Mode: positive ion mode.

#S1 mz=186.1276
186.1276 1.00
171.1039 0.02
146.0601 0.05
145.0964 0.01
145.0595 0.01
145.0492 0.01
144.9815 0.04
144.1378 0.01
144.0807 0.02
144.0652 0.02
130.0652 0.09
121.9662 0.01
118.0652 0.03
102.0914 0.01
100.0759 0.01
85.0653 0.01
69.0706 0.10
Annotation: Likely formula C13H15N ([M+H]+, ion C13H16N+). Estimated probability 0.97. RT 789 s.
Ranked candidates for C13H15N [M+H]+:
3-prenylindole, CC(C)=CCc1c[nH]c2ccccc12: 0.12
other: 0.88
Annotated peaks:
186.1276: C13H16N+ precursor
171.1039: C12H13N+•
144.0807: C10H10N+ loss of C3H6
130.0652: C9H8N+ loss of C4H8
118.0652: C8H8N+ loss of C5H8
69.0706: C5H9+

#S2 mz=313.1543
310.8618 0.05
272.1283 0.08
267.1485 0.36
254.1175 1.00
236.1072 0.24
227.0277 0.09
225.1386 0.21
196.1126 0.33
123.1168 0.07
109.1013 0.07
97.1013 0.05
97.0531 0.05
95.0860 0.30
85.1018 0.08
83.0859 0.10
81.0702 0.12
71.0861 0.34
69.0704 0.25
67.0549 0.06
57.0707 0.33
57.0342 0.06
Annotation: Likely formula C18H20N2O3 ([M+H]+, ion C18H21N2O3+). Estimated probability 0.72. RT 815 s.
Annotated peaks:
272.1283: C16H18NO3+ loss of C2H3N
267.1485: C17H19N2O+ loss of CH2O2
254.1175: C16H16NO2+ loss of C2H5NO
236.1072: C16H14NO+ loss of C2H7NO2
225.1386: C15H17N2+ loss of C3H4O3
196.1126: C14H14N+
123.1168: C9H15+
109.1013: C8H13+
97.1013: C7H13+
95.0860: C7H11+
85.1018: C6H13+
83.0859: C6H11+
81.0702: C6H9+
71.0861: C5H11+
69.0704: C5H9+
67.0549: C5H7+
57.0707: C4H9+
57.0342: C3H5O+

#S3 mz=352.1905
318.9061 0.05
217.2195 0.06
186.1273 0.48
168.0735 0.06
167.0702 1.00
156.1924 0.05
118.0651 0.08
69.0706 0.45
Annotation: Tentative composition C22H26NO3+. Estimated probability 0.77. RT 797 s.
Annotated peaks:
186.1273: C13H16N+
167.0702: C9H11O3+
118.0651: C8H8N+
69.0706: C5H9+

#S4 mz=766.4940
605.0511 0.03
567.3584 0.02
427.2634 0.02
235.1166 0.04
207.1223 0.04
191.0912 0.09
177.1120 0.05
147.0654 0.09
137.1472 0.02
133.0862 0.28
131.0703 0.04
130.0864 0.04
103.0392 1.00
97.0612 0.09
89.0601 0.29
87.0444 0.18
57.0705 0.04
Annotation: Likely formula C38H68O14 ([M+NH4]+, ion C38H72NO14+). Estimated probability 0.93. RT 813 s.
Ranked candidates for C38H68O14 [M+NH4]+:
CCCCCCCCc1ccc(OCCOCCOCCOCCOCCOCCOCCOCCOCCOCCOCCOCC(=O)O)cc1: 0.16
CC(C)(C)CC(C)(C)c1ccc(OCCOCCOCCOCCOCCOCCOCCOCCOCCOCCOCCOCC(=O)O)cc1 (in silico): 0.16
other: 0.68
Annotated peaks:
235.1166: C10H19O6+
191.0912: C8H15O5+
177.1120: C8H17O4+
147.0654: C6H11O4+
133.0862: C6H13O3+
103.0392: C4H7O3+
89.0601: C4H9O2+
87.0444: C4H7O2+
57.0705: C4H9+

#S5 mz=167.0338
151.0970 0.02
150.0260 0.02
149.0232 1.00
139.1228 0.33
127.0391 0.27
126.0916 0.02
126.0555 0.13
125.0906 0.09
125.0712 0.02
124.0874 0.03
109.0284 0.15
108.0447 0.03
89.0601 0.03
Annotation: Likely formula C8H6O4 ([M+H]+, ion C8H7O4+). Estimated probability 0.91. RT 837 s.
Ranked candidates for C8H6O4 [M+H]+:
2-methyl-5-oxo-3-(2-oxoethenyl)penta-2,4-dienoic acid, CC(C(=O)O)=C(C=C=O)C=C=O: 0.06
Terephthalic acid, O=C(O)c1ccc(C(=O)O)cc1: 0.04
other: 0.90
Annotated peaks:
149.0232: C8H5O3+ loss of H2O
109.0284: C6H5O2+ loss of C2H2O2

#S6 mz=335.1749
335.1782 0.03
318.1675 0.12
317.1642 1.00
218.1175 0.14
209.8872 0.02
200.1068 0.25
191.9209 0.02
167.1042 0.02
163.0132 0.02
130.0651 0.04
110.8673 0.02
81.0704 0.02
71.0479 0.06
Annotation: Likely formula C21H22N2O2 ([M+H]+, ion C21H23N2O2+). Estimated probability 0.72. RT 795 s.
Annotated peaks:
335.1782: C21H23N2O2+ precursor
317.1642: C21H21N2O+ loss of H2O
218.1175: C13H16NO2+
200.1068: C13H14NO+
130.0651: C9H8N+

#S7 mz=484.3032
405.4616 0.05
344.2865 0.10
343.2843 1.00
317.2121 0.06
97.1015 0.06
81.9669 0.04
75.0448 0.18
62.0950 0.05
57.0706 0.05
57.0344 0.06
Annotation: Ion formula C22H47NO8P+; adduct and structure open. Class: Glycerophospholipids. Estimated probability 1.00. RT 784 s.
Annotated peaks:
343.2843: C20H39O4+
317.2121: C20H29O3+
97.1015: C7H13+
75.0448: C3H7O2+
57.0706: C4H9+
57.0344: C3H5O+

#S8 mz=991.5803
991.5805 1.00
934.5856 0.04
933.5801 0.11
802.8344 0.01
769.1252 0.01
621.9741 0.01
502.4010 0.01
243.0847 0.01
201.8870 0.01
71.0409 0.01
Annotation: Not annotated. RT 876 s.

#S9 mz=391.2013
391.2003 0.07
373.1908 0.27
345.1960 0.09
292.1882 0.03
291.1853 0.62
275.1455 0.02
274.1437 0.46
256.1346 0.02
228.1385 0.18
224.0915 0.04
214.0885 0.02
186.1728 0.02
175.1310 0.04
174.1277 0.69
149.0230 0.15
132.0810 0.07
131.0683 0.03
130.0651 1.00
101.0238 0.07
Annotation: Likely formula C24H26N2O3 ([M+H]+, ion C24H27N2O3+). Estimated probability 0.96. RT 799 s.
Annotated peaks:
391.2003: C24H27N2O3+ precursor
373.1908: C24H25N2O2+ loss of H2O
345.1960: C23H25N2O+ loss of CH2O2
291.1853: C20H23N2+
274.1437: C16H20NO3+
228.1385: C15H18NO+
174.1277: C12H16N+
149.0230: C8H5O3+
132.0810: C9H10N+
130.0651: C9H8N+
101.0238: C4H5O3+

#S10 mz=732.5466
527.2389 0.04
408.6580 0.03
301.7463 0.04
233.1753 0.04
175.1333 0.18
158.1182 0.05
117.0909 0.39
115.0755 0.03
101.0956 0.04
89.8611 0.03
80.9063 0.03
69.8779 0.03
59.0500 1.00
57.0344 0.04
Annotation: C36H74O13, seen as [M+NH4]+; assigned to PPG (12), CC(O)COC(C)COC(C)COC(C)COC(C)COC(C)COC(C)COC(C)COC(C)COC(C)COC(C)COC(C)CO. Class: Organooxygen compounds. Estimated probability 0.94. RT 816 s.
Ranked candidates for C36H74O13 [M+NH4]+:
PPG (12), CC(O)COC(C)COC(C)COC(C)COC(C)COC(C)COC(C)COC(C)COC(C)COC(C)COC(C)COC(C)CO: 0.94
other: 0.06
Annotated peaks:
233.1753: C12H25O4+
175.1333: C9H19O3+
158.1182: C8H16NO2+
117.0909: C6H13O2+
59.0500: C3H7O+

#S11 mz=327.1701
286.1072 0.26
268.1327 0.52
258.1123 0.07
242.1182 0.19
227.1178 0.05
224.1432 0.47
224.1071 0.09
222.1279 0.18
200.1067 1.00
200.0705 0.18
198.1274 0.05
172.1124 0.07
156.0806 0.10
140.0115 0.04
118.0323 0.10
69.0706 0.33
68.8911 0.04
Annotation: Likely formula C19H22N2O3 ([M+H]+, ion C19H23N2O3+). Estimated probability 0.72. RT 816 s.
Annotated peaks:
268.1327: C17H18NO2+ loss of C2H5NO
258.1123: C15H16NO3+ loss of C4H7N
242.1182: C15H16NO2+ loss of C4H7NO
227.1178: C14H15N2O+
224.1432: C16H18N+
224.1071: C15H14NO+
222.1279: C16H16N+
200.1067: C13H14NO+
200.0705: C12H10NO2+
198.1274: C14H16N+
172.1124: C12H14N+
156.0806: C11H10N+
69.0706: C5H9+

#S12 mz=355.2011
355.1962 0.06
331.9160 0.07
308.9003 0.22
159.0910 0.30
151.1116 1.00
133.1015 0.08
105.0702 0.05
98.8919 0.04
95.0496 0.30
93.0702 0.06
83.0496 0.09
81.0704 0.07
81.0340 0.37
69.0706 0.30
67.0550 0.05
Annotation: Ion formula C21H27N2O3+; adduct and structure open. Class: Carboxylic acids and derivatives. Estimated probability 0.98. RT 777 s.
Annotated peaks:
159.0910: C10H11N2+
151.1116: C10H15O+
133.1015: C10H13+
105.0702: C8H9+
95.0496: C6H7O+
93.0702: C7H9+
83.0496: C5H7O+
81.0704: C6H9+
81.0340: C5H5O+
69.0706: C5H9+
67.0550: C5H7+

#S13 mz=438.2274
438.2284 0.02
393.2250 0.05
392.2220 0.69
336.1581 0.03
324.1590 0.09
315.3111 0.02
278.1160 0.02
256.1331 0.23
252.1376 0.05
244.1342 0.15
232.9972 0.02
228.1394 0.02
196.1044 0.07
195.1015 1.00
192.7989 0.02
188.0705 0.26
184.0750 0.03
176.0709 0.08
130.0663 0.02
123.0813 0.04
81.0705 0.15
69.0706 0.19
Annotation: Tentative composition C26H32NO5+. Estimated probability 0.87. RT 832 s.
Annotated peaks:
438.2284: C26H32NO5+ precursor
392.2220: C25H30NO3+ loss of CH2O2
324.1590: C20H22NO3+
256.1331: C16H18NO2+
252.1376: C17H18NO+
244.1342: C15H18NO2+
195.1015: C11H15O3+
188.0705: C11H10NO2+
176.0709: C10H10NO2+
81.0705: C6H9+
69.0706: C5H9+

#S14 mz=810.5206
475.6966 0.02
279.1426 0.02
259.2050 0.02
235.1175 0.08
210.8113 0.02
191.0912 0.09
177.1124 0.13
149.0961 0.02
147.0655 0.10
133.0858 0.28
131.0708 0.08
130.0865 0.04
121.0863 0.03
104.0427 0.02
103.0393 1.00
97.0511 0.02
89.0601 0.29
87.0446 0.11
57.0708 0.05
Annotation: Likely formula C40H72O15 ([M+NH4]+, ion C40H76NO15+). Class: Benzene and substituted derivatives. Estimated probability 0.92. RT 812 s.
Ranked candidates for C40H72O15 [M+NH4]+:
CCCCCCCCc1ccc(OCCOCCOCCOCCOCCOCCOCCOCCOCCOCCOCCOCCOCC(=O)O)cc1: 0.18
CC(C)(C)CC(C)(C)c1ccc(OCCOCCOCCOCCOCCOCCOCCOCCOCCOCCOCCOCCOCC(=O)O)cc1 (in silico): 0.16
other: 0.66
Annotated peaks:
235.1175: C10H19O6+
191.0912: C8H15O5+
177.1124: C8H17O4+
147.0655: C6H11O4+
133.0858: C6H13O3+
131.0708: C6H11O3+
103.0393: C4H7O3+
89.0601: C4H9O2+
87.0446: C4H7O2+
57.0708: C4H9+

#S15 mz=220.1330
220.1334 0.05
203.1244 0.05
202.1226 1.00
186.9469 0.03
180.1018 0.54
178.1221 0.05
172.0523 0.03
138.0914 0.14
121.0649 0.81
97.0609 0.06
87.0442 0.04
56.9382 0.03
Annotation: Likely formula C13H17NO2 ([M+H]+, ion C13H18NO2+). Class: Phenols. Estimated probability 0.93. RT 803 s.
Annotated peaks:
220.1334: C13H18NO2+ precursor
202.1226: C13H16NO+ loss of H2O
180.1018: C10H14NO2+ loss of C3H4
178.1221: C11H16NO+ loss of C2H2O
138.0914: C8H12NO+ loss of C5H6O
121.0649: C8H9O+ loss of C5H9NO

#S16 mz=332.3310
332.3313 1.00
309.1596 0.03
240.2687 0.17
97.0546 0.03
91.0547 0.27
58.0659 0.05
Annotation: [M]+ of C23H42N: Benzyl-dimethyl-tetradecylammonium, CCCCCCCCCCCCCC[N+](C)(C)Cc1ccccc1, or an isomer much like it. Estimated probability 0.95. RT 852 s.
Ranked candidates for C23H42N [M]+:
Benzyl-dimethyl-tetradecylammonium, CCCCCCCCCCCCCC[N+](C)(C)Cc1ccccc1: 0.95
other: 0.05
Annotated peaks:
332.3313: C23H42N+ precursor
240.2687: C16H34N+ loss of C7H8
91.0547: C7H7+
58.0659: C3H8N+

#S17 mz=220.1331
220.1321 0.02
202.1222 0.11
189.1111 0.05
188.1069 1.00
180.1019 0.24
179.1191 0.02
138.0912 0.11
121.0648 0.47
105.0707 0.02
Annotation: Ion formula C13H18NO2+; adduct and structure open. Estimated probability 0.99. RT 841 s.
Annotated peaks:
220.1321: C13H18NO2+ precursor
202.1222: C13H16NO+ loss of H2O
188.1069: C12H14NO+ loss of CH4O
180.1019: C10H14NO2+ loss of C3H4
138.0912: C8H12NO+ loss of C5H6O
121.0648: C8H9O+ loss of C5H9NO

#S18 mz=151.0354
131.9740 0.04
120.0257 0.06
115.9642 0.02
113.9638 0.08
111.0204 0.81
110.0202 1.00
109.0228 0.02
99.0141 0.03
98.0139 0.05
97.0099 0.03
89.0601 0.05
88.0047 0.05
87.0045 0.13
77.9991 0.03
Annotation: Unassigned. RT 819 s.

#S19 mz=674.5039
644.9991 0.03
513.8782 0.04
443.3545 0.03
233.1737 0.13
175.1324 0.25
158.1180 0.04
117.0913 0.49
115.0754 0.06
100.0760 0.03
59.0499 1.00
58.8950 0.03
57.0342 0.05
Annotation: C33H68O12, seen as [M+NH4]+; assigned to PPG (11), CC(O)COC(C)COC(C)COC(C)COC(C)COC(C)COC(C)COC(C)COC(C)COC(C)COC(C)CO. Class: Organooxygen compounds. Estimated probability 0.93. RT 780 s.
Ranked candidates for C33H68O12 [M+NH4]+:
PPG (11), CC(O)COC(C)COC(C)COC(C)COC(C)COC(C)COC(C)COC(C)COC(C)COC(C)COC(C)CO: 0.93
other: 0.07
Annotated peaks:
233.1737: C12H25O4+
175.1324: C9H19O3+
117.0913: C6H13O2+
115.0754: C6H11O2+
59.0499: C3H7O+
57.0342: C3H5O+

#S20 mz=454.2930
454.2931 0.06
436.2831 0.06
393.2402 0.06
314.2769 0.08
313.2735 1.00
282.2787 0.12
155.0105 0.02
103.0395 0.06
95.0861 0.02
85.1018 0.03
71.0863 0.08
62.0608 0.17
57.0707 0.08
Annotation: Fragments are those of a lysophosphatidylethanolamine. Mass fits LPE 16:0, C21H44NO7P, as [M+H]+. RT 843 s.
Annotated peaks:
454.2931: C21H45NO7P+ precursor
436.2831: C21H43NO6P+ loss of H2O
393.2402: C19H38O6P+ loss of C2H7NO
313.2735: C19H37O3+
282.2787: C18H36NO+
103.0395: C4H7O3+
71.0863: C5H11+
62.0608: C2H8NO+
57.0707: C4H9+

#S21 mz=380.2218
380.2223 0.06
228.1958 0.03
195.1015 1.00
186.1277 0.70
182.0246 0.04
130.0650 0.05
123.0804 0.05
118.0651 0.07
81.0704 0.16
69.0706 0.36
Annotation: Tentative composition C24H30NO3+. Estimated probability 0.68. RT 869 s.
Annotated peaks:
380.2223: C24H30NO3+ precursor
195.1015: C11H15O3+
186.1277: C13H16N+
130.0650: C9H8N+
123.0804: C8H11O+
118.0651: C8H8N+
81.0704: C6H9+
69.0706: C5H9+

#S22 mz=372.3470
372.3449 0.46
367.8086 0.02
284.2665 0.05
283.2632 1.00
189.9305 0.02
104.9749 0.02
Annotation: Ion formula C22H46NO3+; adduct and structure open. Estimated probability 0.99. RT 847 s.
Annotated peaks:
372.3449: C22H46NO3+ precursor
283.2632: C18H35O2+ loss of C4H11NO

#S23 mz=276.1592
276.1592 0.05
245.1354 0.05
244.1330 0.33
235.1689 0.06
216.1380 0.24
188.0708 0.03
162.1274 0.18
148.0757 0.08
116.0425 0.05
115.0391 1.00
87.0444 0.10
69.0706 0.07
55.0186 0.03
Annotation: Likely formula C16H21NO3 ([M+H]+, ion C16H22NO3+). Class: Benzene and substituted derivatives. Estimated probability 0.73. RT 815 s.
Annotated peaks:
276.1592: C16H22NO3+ precursor
244.1330: C15H18NO2+ loss of CH4O
216.1380: C14H18NO+ loss of C2H4O2
162.1274: C11H16N+
148.0757: C9H10NO+
115.0391: C5H7O3+
87.0444: C4H7O2+
69.0706: C5H9+

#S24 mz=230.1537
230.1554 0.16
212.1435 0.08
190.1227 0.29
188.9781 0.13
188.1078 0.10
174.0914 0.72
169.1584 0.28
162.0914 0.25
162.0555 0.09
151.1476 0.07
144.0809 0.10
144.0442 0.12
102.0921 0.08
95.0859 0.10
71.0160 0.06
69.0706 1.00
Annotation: Likely formula C15H19NO ([M+H]+, ion C15H20NO+). Estimated probability 0.95. RT 788 s.
Ranked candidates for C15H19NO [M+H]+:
6-prenyltryptophol, CC(C)=CCc1ccc2c(CCO)c[nH]c2c1: 0.19
5-Prenyltryptophol, CC(C)=CCc1ccc2[nH]cc(CCO)c2c1: 0.15
CC(C)=CCOCCc1c[nH]c2ccccc12 (in silico): 0.05
2-[4-(3-methylbut-2-enyl)-1H-indol-3-yl]ethanol, CC(C)=CCc1cccc2[nH]cc(CCO)c12: 0.04
other: 0.57
Annotated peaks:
230.1554: C15H20NO+ precursor
212.1435: C15H18N+ loss of H2O
190.1227: C12H16NO+ loss of C3H4
188.1078: C12H14NO+ loss of C3H6
174.0914: C11H12NO+ loss of C4H8
162.0914: C10H12NO+ loss of C5H8
144.0809: C10H10N+ loss of C5H10O
144.0442: C9H6NO+ loss of C6H14
102.0921: C5H12NO+
95.0859: C7H11+
69.0706: C5H9+

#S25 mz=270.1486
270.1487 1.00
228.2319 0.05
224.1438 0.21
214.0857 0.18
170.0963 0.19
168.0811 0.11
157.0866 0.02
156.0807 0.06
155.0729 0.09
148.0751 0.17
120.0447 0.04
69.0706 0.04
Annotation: Ion formula C17H20NO2+; adduct and structure open. Estimated probability 0.99. RT 815 s.
Annotated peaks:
270.1487: C17H20NO2+ precursor
224.1438: C16H18N+ loss of CH2O2
214.0857: C13H12NO2+ loss of C4H8
170.0963: C12H12N+
168.0811: C12H10N+
156.0807: C11H10N+
155.0729: C11H9N+•
148.0751: C9H10NO+
120.0447: C7H6NO+
69.0706: C5H9+

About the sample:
Organisms in the study include: Maribacter ulvicola strain DSM 15366, Algoriphagus sp. PR1, Zobellia uliginosa, Labrenzia sp. 011
Sample metadata: extract: SPE with methanol steps (20, 50, 100%); medium: marine broth
Title: SPE extracts of four marine bacteria cultured in marine broth
MassIVE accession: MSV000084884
